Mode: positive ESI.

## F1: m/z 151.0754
> 67.0549 240
> 79.0549 420 = C6H7+ (C3H4O2 lost)
> 81.0705 256
> 93.0704 147
> 95.0860 971 = C7H11+ (C2O2 lost)
> 105.0703 2808 = C8H9+ (CH2O2 lost)
> 107.0859 236
> 123.0806 10000 = C8H11O+ (CO lost)
> 133.0649 522 = C9H9O+ (H2O lost)
> 151.0754 1709 = precursor
Result: The ion is C9H11O2+. Elutes at 328 s.

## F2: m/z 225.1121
> 109.0651 1459 = C7H9O+ (C5H8O3 lost)
> 119.0857 2307 = C9H11+ (C3H6O4 lost)
> 147.0804 2462 = C10H11O+ (C2H6O3 lost)
> 161.0961 5376 = C11H13O+ (CH2O2 + H2O lost)
> 165.0910 5093 = C10H13O2+ (C2H4O2 lost)
> 179.1066 10000 = C11H15O2+ (CH2O2 lost)
> 189.0910 2344 = C12H13O2+ (2 H2O lost)
> 197.1172 1997 = C11H17O3+ (CO lost)
> 207.1016 5171 = C12H15O3+ (H2O lost)
> 225.1120 6938 = precursor
Result: The ion is C12H17O4+. Elutes at 341 s.

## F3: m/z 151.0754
> 79.0549 739 = C6H7+ (C3H4O2 lost)
> 81.0705 572 = C6H9+ (C3H2O2 lost)
> 93.0704 693 = C7H9+ (C2H2O2 lost)
> 95.0860 1730 = C7H11+ (C2O2 lost)
> 105.0703 2656 = C8H9+ (CH2O2 lost)
> 107.0859 580 = C8H11+ (CO2 lost)
> 123.0806 10000 = C8H11O+ (CO lost)
> 133.0649 1317 = C9H9O+ (H2O lost)
> 133.1013 557
> 151.0754 5078 = precursor
Result: The ion is C9H11O2+. Possibly formed in the source. Elutes at 346 s.

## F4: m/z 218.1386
> 95.0860 360
> 105.0703 557 = C8H9+ (C2H11NO4 lost)
> 123.0807 3352 = C8H11O+ (C2H9NO3 lost)
> 133.0650 256
> 141.0910 484 = C8H13O2+ (C2H7NO2 lost)
> 151.0754 10000 = C9H11O2+ (CH9NO2 lost)
> 169.0860 710 = C9H13O3+ (CH7NO lost)
> 183.1016 4023 = C10H15O3+ (H2O + NH3 lost)
> 187.0966 789 = C9H15O4+ (CH5N lost)
> 201.1122 2446 = C10H17O4+ (NH3 lost)
Result: The ion is C10H20NO4+. Elutes at 327 s.

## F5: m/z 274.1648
> 111.0444 457 = C6H7O2+ (C7H17NO3 lost)
> 151.1118 349
> 161.0961 1110 = C11H13O+ (C2H11NO4 lost)
> 179.1067 5234 = C11H15O2+ (C2H9NO3 lost)
> 189.0910 2058 = C12H13O2+ (CH11NO3 lost)
> 197.1173 574 = C11H17O3+ (C2H7NO2 lost)
> 207.1016 4246 = C12H15O3+ (CH9NO2 lost)
> 225.1120 10000 = C12H17O4+ (CH7NO lost)
> 239.1277 327
> 257.1385 625 = C13H21O5+ (NH3 lost)
Result: The ion is C13H24NO5+. Elutes at 343 s.

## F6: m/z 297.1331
> 107.0496 5039 = C7H7O+ (C8H14O5 lost)
> 117.0549 3040 = C5H9O3+ (C10H12O3 lost)
> 167.0704 10000 = C9H11O3+ (C6H10O3 lost)
> 191.0703 1913 = C11H11O3+ (C4H10O3 lost)
> 195.1381 2664 = C12H19O2+ (C3H2O4 lost)
> 219.1018 2313 = C13H15O3+ (C2H6O3 lost)
> 237.1123 1924 = C13H17O4+ (C2H4O2 lost)
> 265.1062 2271
> 279.1227 2103 = C15H19O5+ (H2O lost)
> 297.1322 4265 = precursor
Result: Ion C15H21O6+, likely [M+H]+ of C15H20O6; structure open. Elutes at 323 s.

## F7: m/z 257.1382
> 111.0445 1626 = C6H7O2+ (C7H14O3 lost)
> 161.0961 3865 = C11H13O+ (C2H8O4 lost)
> 165.0912 1885 = C10H13O2+ (C3H8O3 lost)
> 179.1067 10000 = C11H15O2+ (C2H6O3 lost)
> 189.0911 2852 = C12H13O2+ (CH8O3 lost)
> 197.0809 1727 = C10H13O4+ (C3H8O lost)
> 197.1173 2859 = C11H17O3+ (C2H4O2 lost)
> 207.1017 6499 = C12H15O3+ (CH6O2 lost)
> 225.0760 1787
> 225.1122 5781 = C12H17O4+ (CH4O lost)
Result: Ion C13H21O5+, likely [M+H]+ of C13H20O5; structure open. Elutes at 344 s.

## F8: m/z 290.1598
> 111.0445 2566 = C6H7O2+ (C7H17NO4 lost)
> 163.0755 3987 = C10H11O2+ (C3H13NO4 lost)
> 191.0701 1882 = C11H11O3+ (C2H13NO3 lost)
> 195.1017 3752 = C11H15O3+ (C2H9NO3 lost)
> 209.0811 2009 = C11H13O4+ (C2H11NO2 lost)
> 213.1120 1807 = C11H17O4+ (C2H7NO2 lost)
> 219.1683 2430
> 223.0964 10000 = C12H15O4+ (CH9NO2 lost)
> 241.1068 1720 = C12H17O5+ (CH7NO lost)
> 255.1227 6196 = C13H19O5+ (H2O + NH3 lost)
Result: The ion is C13H24NO6+. Elutes at 328 s.

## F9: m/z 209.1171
> 111.0444 10000 = C6H7O2+ (C6H10O lost)
> 121.0650 3235 = C8H9O+ (C4H8O2 lost)
> 121.1014 4250 = C9H13+ (C3H4O3 lost)
> 135.0805 2871 = C9H11O+ (C3H6O2 lost)
> 149.0598 4802 = C9H9O2+ (C3H8O lost)
> 149.0961 7461 = C10H13O+ (C2H4O2 lost)
> 163.1117 2844 = C11H15O+ (CH2O2 lost)
> 167.1067 2739 = C10H15O2+ (C2H2O lost)
> 191.1066 3867 = C12H15O2+ (H2O lost)
> 209.1173 8872 = precursor
Result: The ion is C12H17O3+. Elutes at 341 s.

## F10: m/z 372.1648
> 217.9005 9121
> 277.1073 3853 = C15H17O5+ (C2H9NO3 lost)
> 295.1177 2971 = C15H19O6+ (C2H7NO2 lost)
> 305.1023 2834 = C16H17O6+ (CH9NO2 lost)
> 309.1331 4636 = C16H21O6+ (CH5NO2 lost)
> 323.1126 4971 = C16H19O7+ (CH7NO lost)
> 337.1284 9766 = C17H21O7+ (H2O + NH3 lost)
> 340.1392 3213 = C16H22NO7+ (CH4O lost)
> 355.1389 10000 = C17H23O8+ (NH3 lost)
> 355.1751 2756
Result: The ion is C17H26NO8+. Elutes at 331 s.

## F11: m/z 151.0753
> 67.0550 291 = C5H7+ (C4H4O2 lost)
> 79.0549 571 = C6H7+ (C3H4O2 lost)
> 81.0705 898 = C6H9+ (C3H2O2 lost)
> 95.0860 2532 = C7H11+ (C2O2 lost)
> 105.0703 3340 = C8H9+ (CH2O2 lost)
> 107.0859 703 = C8H11+ (CO2 lost)
> 109.0652 1594 = C7H9O+ (C2H2O lost)
> 123.0807 6704 = C8H11O+ (CO lost)
> 133.0649 3740 = C9H9O+ (H2O lost)
> 151.0754 10000 = precursor
Result: The ion is C9H11O2+. Elutes at 334 s.

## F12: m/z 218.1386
> 95.0860 657 = C7H11+ (C3H9NO4 lost)
> 123.0807 3330 = C8H11O+ (C2H9NO3 lost)
> 141.0909 732 = C8H13O2+ (C2H7NO2 lost)
> 151.0754 10000 = C9H11O2+ (CH9NO2 lost)
> 169.0858 733 = C9H13O3+ (CH7NO lost)
> 183.1017 4419 = C10H15O3+ (H2O + NH3 lost)
> 187.0965 1130 = C9H15O4+ (CH5N lost)
> 201.1123 3130 = C10H17O4+ (NH3 lost)
> 215.1980 1252
> 215.2113 1278
Result: The ion is C10H20NO4+. Elutes at 333 s.

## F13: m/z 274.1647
> 107.0860 681 = C8H11+ (C5H13NO5 lost)
> 119.0858 1072 = C9H11+ (C4H13NO5 lost)
> 161.0961 2390 = C11H13O+ (C2H11NO4 lost)
> 179.1067 10000 = C11H15O2+ (C2H9NO3 lost)
> 189.0911 839 = C12H13O2+ (CH11NO3 lost)
> 207.1017 4104 = C12H15O3+ (CH9NO2 lost)
> 225.1121 4443 = C12H17O4+ (CH7NO lost)
> 239.1277 677 = C13H19O4+ (H2O + NH3 lost)
> 243.1228 5498 = C12H19O5+ (CH5N lost)
> 257.1383 2957 = C13H21O5+ (NH3 lost)
Result: The ion is C13H24NO5+. Elutes at 337 s.

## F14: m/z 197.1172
> 109.0651 2206 = C7H9O+ (C4H8O2 lost)
> 123.0807 3335 = C8H11O+ (C3H6O2 lost)
> 133.1013 3569 = C10H13+ (CH2O2 + H2O lost)
> 135.1169 2563 = C10H15+ (CH2O3 lost)
> 137.0598 4866 = C8H9O2+ (C3H8O lost)
> 137.0961 4355 = C9H13O+ (C2H4O2 lost)
> 151.1117 2266 = C10H15O+ (CH2O2 lost)
> 165.0911 3840 = C10H13O2+ (CH4O lost)
> 179.1066 9678 = C11H15O2+ (H2O lost)
> 197.1172 10000 = precursor
Result: The ion is C11H17O3+. Elutes at 323 s.

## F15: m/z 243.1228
> 123.0806 7885 = C8H11O+ (C4H8O4 lost)
> 151.0752 3511 = C9H11O2+ (C3H8O3 lost)
> 165.0911 8666 = C10H13O2+ (C2H6O3 lost)
> 169.0859 4031 = C9H13O3+ (C3H6O2 lost)
> 183.1016 10000 = C10H15O3+ (C2H4O2 lost)
> 193.0860 6279 = C11H13O3+ (CH6O2 lost)
> 211.0964 4495 = C11H15O4+ (CH4O lost)
> 215.1067 3707
> 225.1120 4657 = C12H17O4+ (H2O lost)
> 243.1228 3622 = precursor
Result: Ion C12H19O5+, likely [M+H]+ of C12H18O5; structure open. Elutes at 331 s.

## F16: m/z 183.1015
> 95.0860 2377 = C7H11+ (C3H4O3 lost)
> 105.0703 1196 = C8H9+ (C2H6O3 lost)
> 109.0651 793 = C7H9O+ (C3H6O2 lost)
> 123.0806 4426 = C8H11O+ (C2H4O2 lost)
> 137.0962 1622 = C9H13O+ (CH2O2 lost)
> 141.0910 8188 = C8H13O2+ (C2H2O lost)
> 151.0754 3635 = C9H11O2+ (CH4O lost)
> 155.1066 1674 = C9H15O2+ (CO lost)
> 165.0911 3540 = C10H13O2+ (H2O lost)
> 183.1016 10000 = precursor
Result: The ion is C10H15O3+. Elutes at 338 s.

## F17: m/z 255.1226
> 135.0805 2747 = C9H11O+ (C4H8O4 lost)
> 141.0004 1857
> 158.0271 2026
> 163.0754 3503 = C10H11O2+ (C3H8O3 lost)
> 177.0910 3396 = C11H13O2+ (C2H6O3 lost)
> 181.0860 2399 = C10H13O3+ (C3H6O2 lost)
> 195.1017 5776 = C11H15O3+ (C2H4O2 lost)
> 223.0964 10000 = C12H15O4+ (CH4O lost)
> 237.1122 2520 = C13H17O4+ (H2O lost)
> 255.1227 5039 = precursor
Result: The ion is C13H19O5+. Elutes at 325 s.

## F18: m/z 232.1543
> 69.0706 436 = C5H9+ (C6H13NO4 lost)
> 95.0860 446 = C7H11+ (C4H11NO4 lost)
> 97.0653 1316 = C6H9O+ (C5H13NO3 lost)
> 101.0966 1421 = C6H13O+ (C5H9NO3 lost)
> 113.0964 632 = C7H13O+ (C4H9NO3 lost)
> 129.0912 10000 = C7H13O2+ (C4H9NO2 lost)
> 155.1067 5747 = C9H15O2+ (C2H7NO2 lost)
> 157.0860 2981 = C8H13O3+ (C3H9NO lost)
> 197.1174 561 = C11H17O3+ (H2O + NH3 lost)
> 215.1279 4443 = C11H19O4+ (NH3 lost)
Result: The ion is C11H22NO4+. Elutes at 335 s.

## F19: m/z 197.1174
> 95.0860 1608 = C7H11+ (C4H6O3 lost)
> 109.0651 3340 = C7H9O+ (C4H8O2 lost)
> 119.0858 2019 = C9H11+ (C2H6O3 lost)
> 123.0806 5732 = C8H11O+ (C3H6O2 lost)
> 135.1169 1945
> 137.0598 3499 = C8H9O2+ (C3H8O lost)
> 137.0961 5620 = C9H13O+ (C2H4O2 lost)
> 165.0910 7720 = C10H13O2+ (CH4O lost)
> 179.1066 6519 = C11H15O2+ (H2O lost)
> 197.1173 10000 = precursor
Result: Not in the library, but it fragments like Methyl jasmonate (CCC=CCC1C(=O)CCC1CC(=O)OC) offset by -28.0313 = -C2H4. Formula C11H16O3, [M+H]+. The scaffold is a hypothesis. Elutes at 337 s.

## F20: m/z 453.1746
> 357.1331 4851 = C20H21O6+ (C2H8O4 lost)
> 361.1257 3921
> 375.1440 5444 = C20H23O7+ (C2H6O3 lost)
> 389.1594 4055 = C21H25O7+ (CH2O2 + H2O lost)
> 403.1384 4907 = C21H23O8+ (CH6O2 lost)
> 407.1335 3906 = C20H23O9+ (C2H6O lost)
> 421.1508 3618 = C21H25O9+ (CH4O lost)
> 435.1297 3821
> 435.1655 6992 = C22H27O9+ (H2O lost)
> 453.1749 10000 = precursor
Result: The ion is C22H29O10+. Another ion of the same compound would help confirm this. Elutes at 340 s.

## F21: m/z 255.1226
> 135.0806 3435 = C9H11O+ (C4H8O4 lost)
> 141.0004 3347
> 158.0272 3591
> 163.0753 3882 = C10H11O2+ (C3H8O3 lost)
> 177.0911 4482 = C11H13O2+ (C2H6O3 lost)
> 181.0860 3066 = C10H13O3+ (C3H6O2 lost)
> 195.1017 10000 = C11H15O3+ (C2H4O2 lost)
> 223.0965 9634 = C12H15O4+ (CH4O lost)
> 237.1124 3201 = C13H17O4+ (H2O lost)
> 255.1221 6094 = precursor
Result: The ion is C13H19O5+. Elutes at 330 s.

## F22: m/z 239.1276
> 109.0652 2255 = C7H9O+ (C6H10O3 lost)
> 111.0444 10000 = C6H7O2+ (C7H12O2 lost)
> 111.0808 3247 = C7H11O+ (C6H8O3 lost)
> 161.0960 2429 = C11H13O+ (C2H6O3 lost)
> 179.0703 2710 = C10H11O3+ (C3H8O lost)
> 179.1066 5776 = C11H15O2+ (C2H4O2 lost)
> 193.1224 3926 = C12H17O2+ (CH2O2 lost)
> 207.1017 6099 = C12H15O3+ (CH4O lost)
> 221.1172 3628 = C13H17O3+ (H2O lost)
> 239.1277 6836 = precursor
Result: The ion is C13H19O4+. Elutes at 341 s.

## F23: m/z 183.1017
> 79.0549 404 = C6H7+ (C4H8O3 lost)
> 81.0705 189
> 95.0860 1545 = C7H11+ (C3H4O3 lost)
> 105.0703 2278 = C8H9+ (C2H6O3 lost)
> 109.0651 228
> 113.9640 166
> 123.0806 10000 = C8H11O+ (C2H4O2 lost)
> 133.0649 712 = C9H9O+ (CH6O2 lost)
> 151.0754 8691 = C9H11O2+ (CH4O lost)
> 183.1017 644 = precursor
Result: The ion is C10H15O3+. Elutes at 328 s.

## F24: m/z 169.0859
> 79.0549 879 = C6H7+ (C3H6O3 lost)
> 81.0705 927 = C6H9+ (C3H4O3 lost)
> 95.0860 3794 = C7H11+ (C2H2O3 lost)
> 105.0703 1122 = C8H9+ (CH2O2 + H2O lost)
> 109.0652 1299 = C7H9O+ (C2H4O2 lost)
> 123.0807 10000 = C8H11O+ (CH2O2 lost)
> 137.0598 496 = C8H9O2+ (CH4O lost)
> 141.0911 382
> 151.0754 3665 = C9H11O2+ (H2O lost)
> 169.0860 2284 = precursor
Result: The ion is C9H13O3+. Elutes at 329 s.

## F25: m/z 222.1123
> 105.0703 8008 = C8H9+ (C4H7NO3 lost)
> 120.0810 169
> 122.0966 977 = C8H12N+ (C4H4O3 lost)
> 148.0757 10000 = C9H10NO+ (C3H6O2 lost)
> 162.0548 172
> 162.0912 309
> 190.0861 754 = C11H12NO2+ (CH4O lost)
> 204.1015 365
> 208.0969 1639 = C11H14NO3+ (CH2 lost)
> 222.1121 6250 = precursor
Result: The ion is C12H16NO3+. Class: Fatty Acyls. Elutes at 338 s.

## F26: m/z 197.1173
> 107.0859 1383 = C8H11+ (C3H6O3 lost)
> 123.0807 3176 = C8H11O+ (C3H6O2 lost)
> 133.1013 1490 = C10H13+ (CH2O2 + H2O lost)
> 135.1169 1976 = C10H15+ (CH2O3 lost)
> 137.0598 3064 = C8H9O2+ (C3H8O lost)
> 137.0962 2803 = C9H13O+ (C2H4O2 lost)
> 151.1118 1533 = C10H15O+ (CH2O2 lost)
> 165.0912 1559 = C10H13O2+ (CH4O lost)
> 179.1067 6616 = C11H15O2+ (H2O lost)
> 197.1173 10000 = precursor
Result: The ion is C11H17O3+. Elutes at 329 s.

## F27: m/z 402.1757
> 114.0917 3843
> 243.1784 4429
> 307.1176 6035 = C16H19O6+ (C2H9NO3 lost)
> 321.1323 4036
> 335.1126 4585 = C17H19O7+ (CH9NO2 lost)
> 339.1439 4646 = C17H23O7+ (CH5NO2 lost)
> 349.1293 3660 = C18H21O7+ (2 H2O + NH3 lost)
> 353.1225 6909
> 367.1388 10000 = C18H23O8+ (H2O + NH3 lost)
> 385.1489 7847 = C18H25O9+ (NH3 lost)
Result: The ion is C18H28NO9+. Elutes at 347 s.

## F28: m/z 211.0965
> 105.0338 3423 = C7H5O+ (C4H10O3 lost)
> 109.0652 3557 = C7H9O+ (C4H6O3 lost)
> 149.0598 8135 = C9H9O2+ (C2H6O2 lost)
> 151.0754 10000 = C9H11O2+ (C2H4O2 lost)
> 151.1118 3545
> 165.0912 4646 = C10H13O2+ (CH2O2 lost)
> 169.0860 5010 = C9H13O3+ (C2H2O lost)
> 179.0704 6172 = C10H11O3+ (CH4O lost)
> 193.1223 4875
> 211.0969 8872 = precursor
Result: The ion is C11H15O4+. Elutes at 332 s.

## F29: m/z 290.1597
> 149.0598 1855 = C9H9O2+ (C4H15NO4 lost)
> 163.0755 401 = C10H11O2+ (C3H13NO4 lost)
> 167.0704 1245
> 181.0860 1661 = C10H13O3+ (C3H11NO3 lost)
> 191.0704 644 = C11H11O3+ (C2H13NO3 lost)
> 209.0809 1841 = C11H13O4+ (C2H11NO2 lost)
> 215.1290 415 = C11H19O4+ (C2H5NO2 lost)
> 223.0965 10000 = C12H15O4+ (CH9NO2 lost)
> 241.1071 699 = C12H17O5+ (CH7NO lost)
> 255.1228 952 = C13H19O5+ (H2O + NH3 lost)
Result: The ion is C13H24NO6+. Elutes at 334 s.

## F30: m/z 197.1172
> 109.1016 2495 = C8H13+ (C3H4O3 lost)
> 123.0807 3511 = C8H11O+ (C3H6O2 lost)
> 133.1013 4963 = C10H13+ (CH2O2 + H2O lost)
> 137.0598 3010 = C8H9O2+ (C3H8O lost)
> 137.0962 6479 = C9H13O+ (C2H4O2 lost)
> 151.1118 3721 = C10H15O+ (CH2O2 lost)
> 161.0962 2820 = C11H13O+ (2 H2O lost)
> 165.0911 3818 = C10H13O2+ (CH4O lost)
> 179.1067 8457 = C11H15O2+ (H2O lost)
> 197.1173 10000 = precursor
Result: The ion is C11H17O3+. Elutes at 345 s.

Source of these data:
Organism listed for the study: Synechococcus and Environmental
Acquired on: Q-Exactive HF
Preparation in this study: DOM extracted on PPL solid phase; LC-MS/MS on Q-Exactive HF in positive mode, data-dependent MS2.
Study design: An interlaboratory comparison of dissolved organic matter (DOM) samples analysed by LC-MS/MS in one lab. Samples include environmental and Synechococcus-derived DOM extracts, with dilution or mixing series, plus blanks and a QC mix.
Run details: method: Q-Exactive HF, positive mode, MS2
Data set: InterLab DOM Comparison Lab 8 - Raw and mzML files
